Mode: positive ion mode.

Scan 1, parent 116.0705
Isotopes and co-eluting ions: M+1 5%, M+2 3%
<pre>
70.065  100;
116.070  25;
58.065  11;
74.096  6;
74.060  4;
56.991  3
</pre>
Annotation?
Ion formula C5H10NO2+; adduct and structure open. Likely class: Carboxylic acids and derivatives. May be an in-source fragment. RT 1546 s. Collision energy 40.
Peak formulas, by exact mass: 58.065 C3H8N+ loss of C2H2O2; 70.065 C4H8N+ loss of CH2O2; 116.070 precursor

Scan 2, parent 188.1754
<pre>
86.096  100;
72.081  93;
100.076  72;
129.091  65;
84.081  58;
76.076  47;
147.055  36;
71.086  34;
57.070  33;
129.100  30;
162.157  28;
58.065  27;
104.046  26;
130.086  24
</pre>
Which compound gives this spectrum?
Likely formula C9H21N3O ([M+H]+, ion C9H22N3O+). RT 1531 s. Collision energy 40.
Ranked candidates for C9H21N3O [M+H]+: N1-Acetylspermidine, CC(=O)NCCCNCCCCN 0.39; not listed 0.61
Peak formulas, by exact mass: 57.070 C4H9+; 58.065 C3H8N+; 71.086 C5H11+; 72.081 C4H10N+; 76.076 C3H10NO+; 84.081 C5H10N+; 86.096 C5H12N+; 100.076 C5H10NO+ loss of C4H12N2

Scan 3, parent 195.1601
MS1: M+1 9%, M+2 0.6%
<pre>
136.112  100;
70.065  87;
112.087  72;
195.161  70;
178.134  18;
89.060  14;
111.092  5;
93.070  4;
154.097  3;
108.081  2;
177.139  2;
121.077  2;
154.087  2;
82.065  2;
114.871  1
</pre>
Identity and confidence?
Likely formula C10H18N4 ([M+H]+, ion C10H19N4+). RT 1543 s. Collision energy 40.
Peak formulas, by exact mass: 70.065 C4H8N+; 93.070 C7H9+; 111.092 C6H11N2+ loss of C4H8N2; 112.087 C5H10N3+ loss of C5H9N; 136.112 C9H14N+ loss of CH5N3; 178.134 C10H16N3+ loss of NH3; 195.161 precursor

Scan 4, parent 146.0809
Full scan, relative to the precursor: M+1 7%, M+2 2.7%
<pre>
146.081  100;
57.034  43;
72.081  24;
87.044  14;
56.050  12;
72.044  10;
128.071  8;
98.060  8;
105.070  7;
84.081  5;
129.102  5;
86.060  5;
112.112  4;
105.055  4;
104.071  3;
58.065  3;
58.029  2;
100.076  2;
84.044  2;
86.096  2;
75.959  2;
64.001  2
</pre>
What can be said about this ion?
Likely formula C6H11NO3 ([M+H]+, ion C6H12NO3+). RT 1539 s. Collision energy 40.
Peak formulas, by exact mass: 56.050 C3H6N+ loss of C3H6O3; 57.034 C3H5O+ loss of C3H7NO2; 58.029 C2H4NO+ loss of C4H8O2; 58.065 C3H8N+ loss of C3H4O3; 72.044 C3H6NO+ loss of C3H6O2; 72.081 C4H10N+ loss of C2H2O3; 84.044 C4H6NO+ loss of C2H6O2; 84.081 C5H10N+ loss of CH2O3; 86.060 C4H8NO+ loss of C2H4O2; 87.044 C4H7O2+ loss of C2H5NO; 98.060 C5H8NO+ loss of CH4O2; 100.076 C5H10NO+ loss of CH2O2; 104.071 C4H10NO2+ loss of C2H2O; 105.055 C4H9O3+ loss of C2H3N; 128.071 C6H10NO2+ loss of H2O; 146.081 precursor

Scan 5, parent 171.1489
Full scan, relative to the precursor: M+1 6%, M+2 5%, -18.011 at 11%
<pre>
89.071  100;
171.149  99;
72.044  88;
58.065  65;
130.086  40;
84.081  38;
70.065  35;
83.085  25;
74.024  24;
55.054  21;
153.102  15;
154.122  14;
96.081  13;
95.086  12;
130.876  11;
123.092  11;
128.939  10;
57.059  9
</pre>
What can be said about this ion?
Likely formula C9H18N2O ([M+H]+, ion C9H19N2O+). RT 1551 s. Collision energy 40.
Ranked candidates for C9H18N2O [M+H]+: 3-Cyclohexyl-1,1-dimethylurea, CN(C)C(=O)NC1CCCCC1 0.31; not listed 0.69
Peak formulas, by exact mass: 55.054 C4H7+; 58.065 C3H8N+; 70.065 C4H8N+; 72.044 C3H6NO+ loss of C6H13N; 83.085 C6H11+ loss of C3H8N2O; 84.081 C5H10N+ loss of C4H9NO; 89.071 C3H9N2O+ loss of C6H10; 95.086 C7H11+ loss of C2H8N2O; 96.081 C6H10N+ loss of C3H9NO; 123.092 C7H11N2+ loss of C2H8O; 154.122 C9H16NO+ loss of NH3; 171.149 precursor

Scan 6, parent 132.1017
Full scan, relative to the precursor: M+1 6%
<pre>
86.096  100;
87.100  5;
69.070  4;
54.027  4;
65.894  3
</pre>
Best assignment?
Likely formula C6H13NO2 ([M+H]+, ion C6H14NO2+). Likely class: Carboxylic acids and derivatives. RT 1539 s. Collision energy 40.
Ranked candidates for C6H13NO2 [M+H]+: Leucine, CC(C)CC(N)C(=O)O 0.28; Isoleucine, CCC(C)C(N)C(=O)O 0.08; not listed 0.64
Peak formulas, by exact mass: 86.096 C5H12N+ loss of CH2O2

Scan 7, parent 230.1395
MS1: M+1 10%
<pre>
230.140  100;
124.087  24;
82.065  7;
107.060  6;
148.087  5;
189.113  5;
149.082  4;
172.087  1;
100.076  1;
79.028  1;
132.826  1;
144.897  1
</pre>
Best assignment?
Ion formula C12H16N5+; adduct and structure open. Likely class: Diazines. RT 1539 s. Collision energy 40.
Peak formulas, by exact mass: 82.065 C5H8N+; 107.060 C6H7N2+; 124.087 C6H10N3+; 148.087 C8H10N3+ loss of C4H6N2; 149.082 C7H9N4+ loss of C5H7N; 172.087 C10H10N3+ loss of C2H6N2; 189.113 C10H13N4+ loss of C2H3N; 230.140 precursor

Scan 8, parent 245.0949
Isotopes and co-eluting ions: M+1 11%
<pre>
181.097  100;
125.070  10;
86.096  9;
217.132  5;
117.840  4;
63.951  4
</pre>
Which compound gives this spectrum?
Likely formula C10H16N2O3S ([M+H]+, ion C10H17N2O3S+). Likely class: Carboxylic acids and derivatives. RT 1536 s. Collision energy 40.
Ranked candidates for C10H16N2O3S [M+H]+: Cyclo(L-Pro-OMet), C[S+]([O-])CCC1NC(=O)C2CCCN2C1=O 0.30; not listed 0.70
Peak formulas, by exact mass: 86.096 C5H12N+; 125.070 C6H9N2O+; 181.097 C9H13N2O2+ loss of CH4OS

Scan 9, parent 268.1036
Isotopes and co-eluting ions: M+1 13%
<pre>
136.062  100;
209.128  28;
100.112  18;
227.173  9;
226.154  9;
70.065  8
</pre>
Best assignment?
Likely formula C10H13N5O4 ([M+H]+, ion C10H14N5O4+). RT 1542 s. Collision energy 40.
Ranked candidates for C10H13N5O4 [M+H]+: Adenosine, Nc1ncnc2c1ncn2C1OC(CO)C(O)C1O 0.35; 2-(hydroxymethyl)-5-(2-imino-1H-purin-9-yl)oxolane-3,4-diol, N=c1nc2c(c[nH]1)ncn2C1OC(CO)C(O)C1O 0.06; not listed 0.59
Peak formulas, by exact mass: 70.065 C4H8N+; 136.062 C5H6N5+

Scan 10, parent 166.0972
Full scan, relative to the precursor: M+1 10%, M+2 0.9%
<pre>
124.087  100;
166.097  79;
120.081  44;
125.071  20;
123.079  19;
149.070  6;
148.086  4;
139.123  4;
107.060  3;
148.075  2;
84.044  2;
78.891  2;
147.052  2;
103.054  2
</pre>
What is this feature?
Likely formula C8H11N3O ([M+H]+, ion C8H12N3O+). RT 1536 s. Collision energy 40.
Peak formulas, by exact mass: 123.079 C6H9N3+•; 124.087 C6H10N3+ loss of C2H2O; 125.071 C6H9N2O+ loss of C2H3N; 149.070 C8H9N2O+ loss of NH3; 166.097 precursor

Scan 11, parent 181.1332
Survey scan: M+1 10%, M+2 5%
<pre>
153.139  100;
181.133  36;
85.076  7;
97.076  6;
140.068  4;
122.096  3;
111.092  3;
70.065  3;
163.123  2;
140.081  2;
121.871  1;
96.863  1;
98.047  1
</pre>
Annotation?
Ion formula C10H17N2O+; adduct and structure open. RT 1548 s. Collision energy 40.
Ranked candidates for C10H18N2O2 [M+H-H2O]+: 2-(3-cyanopropylamino)-4-methylpentanoic acid, CC(C)CC(NCCCC#N)C(=O)O 0.28; not listed 0.72
Peak formulas, by exact mass: 85.076 C4H9N2+ loss of C6H8O; 97.076 C5H9N2+ loss of C5H8O; 153.139 C9H17N2+ loss of CO; 181.133 precursor

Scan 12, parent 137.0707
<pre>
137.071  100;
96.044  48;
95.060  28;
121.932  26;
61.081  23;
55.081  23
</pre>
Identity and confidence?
Ion formula C7H9N2O+; adduct and structure open. RT 1535 s. Collision energy 40.
Peak formulas, by exact mass: 95.060 C5H7N2+ loss of C2H2O; 96.044 C5H6NO+ loss of C2H3N; 137.071 precursor

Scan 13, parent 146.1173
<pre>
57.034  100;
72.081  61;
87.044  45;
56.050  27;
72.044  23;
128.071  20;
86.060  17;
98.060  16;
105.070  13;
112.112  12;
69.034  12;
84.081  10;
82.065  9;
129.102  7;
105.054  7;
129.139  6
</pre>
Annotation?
Ion formula C7H16NO2+; adduct and structure open. RT 1539 s. Collision energy 40.
Peak formulas, by exact mass: 56.050 C3H6N+ loss of C4H10O2; 57.034 C3H5O+ loss of C4H11NO; 69.034 C4H5O+ loss of C3H11NO; 72.044 C3H6NO+ loss of C4H10O; 72.081 C4H10N+ loss of C3H6O2; 82.065 C5H8N+ loss of C2H8O2; 84.081 C5H10N+ loss of C2H6O2; 86.060 C4H8NO+ loss of C3H8O; 87.044 C4H7O2+ loss of C3H9N; 98.060 C5H8NO+ loss of C2H8O

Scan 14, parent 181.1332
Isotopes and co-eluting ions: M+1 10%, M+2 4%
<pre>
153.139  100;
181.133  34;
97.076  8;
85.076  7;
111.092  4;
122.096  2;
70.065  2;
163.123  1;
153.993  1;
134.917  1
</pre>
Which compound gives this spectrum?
Ion formula C10H17N2O+; adduct and structure open. RT 1537 s. Collision energy 40.
Ranked candidates for C10H18N2O2 [M+H-H2O]+: 2-(3-cyanopropylamino)-4-methylpentanoic acid, CC(C)CC(NCCCC#N)C(=O)O 0.28; not listed 0.72
Peak formulas, by exact mass: 85.076 C4H9N2+ loss of C6H8O; 97.076 C5H9N2+ loss of C5H8O; 111.092 C6H11N2+ loss of C4H6O; 153.139 C9H17N2+ loss of CO; 181.133 precursor

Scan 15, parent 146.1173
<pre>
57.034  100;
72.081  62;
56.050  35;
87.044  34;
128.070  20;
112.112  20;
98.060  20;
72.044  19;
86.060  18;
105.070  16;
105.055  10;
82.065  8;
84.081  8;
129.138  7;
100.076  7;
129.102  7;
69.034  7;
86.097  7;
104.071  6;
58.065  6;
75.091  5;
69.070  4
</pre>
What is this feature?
Ion formula C7H16NO2+; adduct and structure open. RT 1550 s. Collision energy 40.
Peak formulas, by exact mass: 56.050 C3H6N+ loss of C4H10O2; 57.034 C3H5O+ loss of C4H11NO; 58.065 C3H8N+ loss of C4H8O2; 69.034 C4H5O+ loss of C3H11NO; 69.070 C5H9+ loss of C2H7NO2; 72.044 C3H6NO+ loss of C4H10O; 72.081 C4H10N+ loss of C3H6O2; 82.065 C5H8N+ loss of C2H8O2; 84.081 C5H10N+ loss of C2H6O2; 86.060 C4H8NO+ loss of C3H8O; 86.097 C5H12N+ loss of C2H4O2; 87.044 C4H7O2+ loss of C3H9N; 98.060 C5H8NO+ loss of C2H8O; 100.076 C5H10NO+ loss of C2H6O; 104.071 C4H10NO2+ loss of C3H6

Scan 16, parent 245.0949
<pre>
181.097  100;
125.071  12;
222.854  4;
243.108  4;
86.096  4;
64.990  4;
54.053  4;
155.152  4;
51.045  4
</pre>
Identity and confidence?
Likely formula C10H16N2O3S ([M+H]+, ion C10H17N2O3S+). Likely class: Carboxylic acids and derivatives. RT 1547 s. Collision energy 40.
Ranked candidates for C10H16N2O3S [M+H]+: Cyclo(L-Pro-OMet), C[S+]([O-])CCC1NC(=O)C2CCCN2C1=O 0.30; not listed 0.70
Peak formulas, by exact mass: 86.096 C5H12N+; 125.071 C6H9N2O+; 181.097 C9H13N2O2+ loss of CH4OS

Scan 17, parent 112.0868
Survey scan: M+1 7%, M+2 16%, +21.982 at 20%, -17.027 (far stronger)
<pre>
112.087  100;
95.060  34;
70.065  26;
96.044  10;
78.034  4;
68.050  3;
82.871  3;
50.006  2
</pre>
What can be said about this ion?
Ion formula C5H10N3+; adduct and structure open. RT 1544 s. Collision energy 40.
Peak formulas, by exact mass: 68.050 C4H6N+ loss of CH4N2; 70.065 C4H8N+ loss of CH2N2; 95.060 C5H7N2+ loss of NH3; 112.087 precursor

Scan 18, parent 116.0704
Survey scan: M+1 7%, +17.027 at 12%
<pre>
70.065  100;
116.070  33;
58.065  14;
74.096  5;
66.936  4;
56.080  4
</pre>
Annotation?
Ion formula C5H10NO2+; adduct and structure open. Likely class: Carboxylic acids and derivatives. May be an in-source fragment. RT 1535 s. Collision energy 40.
Peak formulas, by exact mass: 58.065 C3H8N+ loss of C2H2O2; 70.065 C4H8N+ loss of CH2O2; 116.070 precursor

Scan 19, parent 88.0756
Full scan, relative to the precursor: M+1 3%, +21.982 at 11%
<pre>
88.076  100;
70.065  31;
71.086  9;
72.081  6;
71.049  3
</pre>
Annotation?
Ion formula C4H10NO+; adduct and structure open. May be an in-source fragment. RT 1550 s. Collision energy 40.
Peak formulas, by exact mass: 70.065 C4H8N+ loss of H2O; 71.049 C4H7O+ loss of NH3; 88.076 precursor

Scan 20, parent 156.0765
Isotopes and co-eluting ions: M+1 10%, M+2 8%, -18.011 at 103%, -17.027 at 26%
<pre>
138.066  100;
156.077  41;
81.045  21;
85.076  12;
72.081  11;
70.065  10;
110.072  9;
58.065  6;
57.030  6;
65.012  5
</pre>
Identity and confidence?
Likely formula C6H9N3O2 ([M+H]+, ion C6H10N3O2+). RT 1536 s. Collision energy 40.
Ranked candidates for C6H9N3O2 [M+H]+: Bacimethrin, COc1ncc(CO)c(N)n1 0.06; 5-(hydroxymethyl)-6-(methylamino)-1H-pyrimidin-2-one, CNc1[nH]c(=O)ncc1CO 0.04; 4-amino-5-(hydroxymethyl)-1-methylpyrimidin-2-one, Cn1cc(CO)c(N)nc1=O 0.03; not listed 0.87
Peak formulas, by exact mass: 58.065 C3H8N+ loss of C3H2N2O2; 70.065 C4H8N+ loss of C2H2N2O2; 72.081 C4H10N+ loss of C2N2O2; 81.045 C4H5N2+ loss of C2H5NO2; 85.076 C4H9N2+ loss of C2HNO2; 110.072 C5H8N3+ loss of CH2O2; 138.066 C6H8N3O+ loss of H2O; 156.077 precursor

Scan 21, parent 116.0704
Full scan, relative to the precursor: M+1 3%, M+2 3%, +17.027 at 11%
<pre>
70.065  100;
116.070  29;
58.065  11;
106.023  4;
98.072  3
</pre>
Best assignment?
Ion formula C5H10NO2+; adduct and structure open. Likely class: Carboxylic acids and derivatives. May be an in-source fragment. RT 1557 s. Collision energy 40.
Peak formulas, by exact mass: 58.065 C3H8N+ loss of C2H2O2; 70.065 C4H8N+ loss of CH2O2; 116.070 precursor

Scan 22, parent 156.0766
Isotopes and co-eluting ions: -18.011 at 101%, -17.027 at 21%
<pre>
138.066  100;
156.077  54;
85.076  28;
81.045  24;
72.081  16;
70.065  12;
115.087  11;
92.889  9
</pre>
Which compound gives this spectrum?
Likely formula C6H9N3O2 ([M+H]+, ion C6H10N3O2+). RT 1547 s. Collision energy 40.
Ranked candidates for C6H9N3O2 [M+H]+: Bacimethrin, COc1ncc(CO)c(N)n1 0.06; 5-(hydroxymethyl)-6-(methylamino)-1H-pyrimidin-2-one, CNc1[nH]c(=O)ncc1CO 0.04; 4-amino-5-(hydroxymethyl)-1-methylpyrimidin-2-one, Cn1cc(CO)c(N)nc1=O 0.03; not listed 0.87
Peak formulas, by exact mass: 70.065 C4H8N+ loss of C2H2N2O2; 72.081 C4H10N+ loss of C2N2O2; 81.045 C4H5N2+ loss of C2H5NO2; 85.076 C4H9N2+ loss of C2HNO2; 138.066 C6H8N3O+ loss of H2O; 156.077 precursor

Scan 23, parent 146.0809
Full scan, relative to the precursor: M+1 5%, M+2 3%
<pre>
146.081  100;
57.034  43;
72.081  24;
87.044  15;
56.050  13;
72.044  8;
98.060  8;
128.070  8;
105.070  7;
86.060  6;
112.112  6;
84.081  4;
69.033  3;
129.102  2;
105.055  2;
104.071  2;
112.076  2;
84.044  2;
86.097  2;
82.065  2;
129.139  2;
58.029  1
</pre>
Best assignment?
Likely formula C6H11NO3 ([M+H]+, ion C6H12NO3+). RT 1550 s. Collision energy 40.
Peak formulas, by exact mass: 56.050 C3H6N+ loss of C3H6O3; 57.034 C3H5O+ loss of C3H7NO2; 69.033 C4H5O+ loss of C2H7NO2; 72.044 C3H6NO+ loss of C3H6O2; 72.081 C4H10N+ loss of C2H2O3; 84.044 C4H6NO+ loss of C2H6O2; 84.081 C5H10N+ loss of CH2O3; 86.060 C4H8NO+ loss of C2H4O2; 87.044 C4H7O2+ loss of C2H5NO; 98.060 C5H8NO+ loss of CH4O2; 104.071 C4H10NO2+ loss of C2H2O; 105.055 C4H9O3+ loss of C2H3N; 128.070 C6H10NO2+ loss of H2O; 146.081 precursor

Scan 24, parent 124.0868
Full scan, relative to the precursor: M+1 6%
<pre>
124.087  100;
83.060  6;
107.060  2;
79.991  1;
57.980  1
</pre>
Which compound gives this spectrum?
Ion formula C6H10N3+; adduct and structure open. RT 1547 s. Collision energy 40.
Peak formulas, by exact mass: 83.060 C4H7N2+ loss of C2H3N; 107.060 C6H7N2+ loss of NH3; 124.087 precursor

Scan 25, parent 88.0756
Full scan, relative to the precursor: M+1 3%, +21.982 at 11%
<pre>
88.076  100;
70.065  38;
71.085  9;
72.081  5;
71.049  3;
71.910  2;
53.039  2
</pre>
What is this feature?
Ion formula C4H10NO+; adduct and structure open. May be an in-source fragment. RT 1540 s. Collision energy 40.
Peak formulas, by exact mass: 53.039 C4H5+ loss of H2O + NH3; 70.065 C4H8N+ loss of H2O; 71.049 C4H7O+ loss of NH3; 88.076 precursor

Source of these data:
Organism: Mus musculus
Instrument: Thermo Q Exactive Orbitrap
Material: T cells
Extract: 80% methanol
Sample: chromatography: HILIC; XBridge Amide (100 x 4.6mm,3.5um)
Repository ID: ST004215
